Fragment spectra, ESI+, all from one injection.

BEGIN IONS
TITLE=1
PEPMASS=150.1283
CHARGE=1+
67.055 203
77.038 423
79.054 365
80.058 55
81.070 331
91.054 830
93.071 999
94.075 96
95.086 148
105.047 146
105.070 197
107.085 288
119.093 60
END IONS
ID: Composition C10H16N+; not identified further. RT 11.0 min.
Peak assignments: m/z 67.055 C5H7+ (loss of C5H9N); m/z 77.038 C6H5+ (loss of C4H11N); m/z 79.054 C6H7+ (loss of C4H9N); m/z 81.070 C6H9+ (loss of C4H7N); m/z 91.054 C7H7+ (loss of C3H9N); m/z 93.071 C7H9+ (loss of C3H7N); m/z 95.086 C7H11+ (loss of C3H5N); m/z 105.070 C8H9+ (loss of C2H7N); m/z 107.085 C8H11+ (loss of C2H5N)

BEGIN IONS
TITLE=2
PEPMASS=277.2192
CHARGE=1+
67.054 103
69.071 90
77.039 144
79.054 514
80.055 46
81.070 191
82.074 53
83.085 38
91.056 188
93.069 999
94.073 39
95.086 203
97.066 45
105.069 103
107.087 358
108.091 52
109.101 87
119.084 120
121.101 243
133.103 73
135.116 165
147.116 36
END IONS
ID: Composition C18H29O2+; not identified further. Class: Fatty Acyls. RT 14.8 min.
Peak assignments: m/z 67.054 C5H7+; m/z 69.071 C5H9+; m/z 77.039 C6H5+; m/z 79.054 C6H7+; m/z 81.070 C6H9+; m/z 93.069 C7H9+; m/z 95.086 C7H11+; m/z 97.066 C6H9O+; m/z 105.069 C8H9+; m/z 107.087 C8H11+; m/z 109.101 C8H13+; m/z 119.084 C9H11+; m/z 135.116 C10H15+

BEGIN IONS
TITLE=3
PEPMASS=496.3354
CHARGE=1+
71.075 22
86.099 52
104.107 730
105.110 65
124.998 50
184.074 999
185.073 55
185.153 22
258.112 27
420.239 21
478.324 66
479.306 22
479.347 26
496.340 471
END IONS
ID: Composition C24H51NO7P+; not identified further. Class: Glycerophospholipids. RT 16.2 min.
Peak assignments: m/z 104.107 C5H14NO+; m/z 478.324 C24H49NO6P+ (loss of H2O); m/z 496.340 C24H51NO7P+ precursor

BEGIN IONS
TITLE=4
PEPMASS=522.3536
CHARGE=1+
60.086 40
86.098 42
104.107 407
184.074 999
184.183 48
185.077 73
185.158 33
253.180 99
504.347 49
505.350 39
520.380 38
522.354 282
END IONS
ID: Composition C26H53NO7P+; not identified further. Class: Glycerophospholipids. RT 16.7 min.
Peak assignments: m/z 86.098 C5H12N+; m/z 104.107 C5H14NO+; m/z 253.180 C15H25O3+; m/z 504.347 C26H51NO6P+ (loss of H2O); m/z 522.354 C26H53NO7P+ precursor

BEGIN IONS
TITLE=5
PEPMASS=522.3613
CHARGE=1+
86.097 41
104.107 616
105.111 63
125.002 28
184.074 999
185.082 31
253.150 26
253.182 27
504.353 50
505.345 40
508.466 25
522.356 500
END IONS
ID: Composition C26H53NO7P+; not identified further. Class: Glycerophospholipids. RT 16.9 min.
Peak assignments: m/z 86.097 C5H12N+; m/z 104.107 C5H14NO+; m/z 522.356 C26H53NO7P+ precursor

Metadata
Source: Eremophila paisleyi
MS platform: micrOTOF-Q II
Sample: material: leaf extract; setting: eremean; phylogenetic clade: h
Data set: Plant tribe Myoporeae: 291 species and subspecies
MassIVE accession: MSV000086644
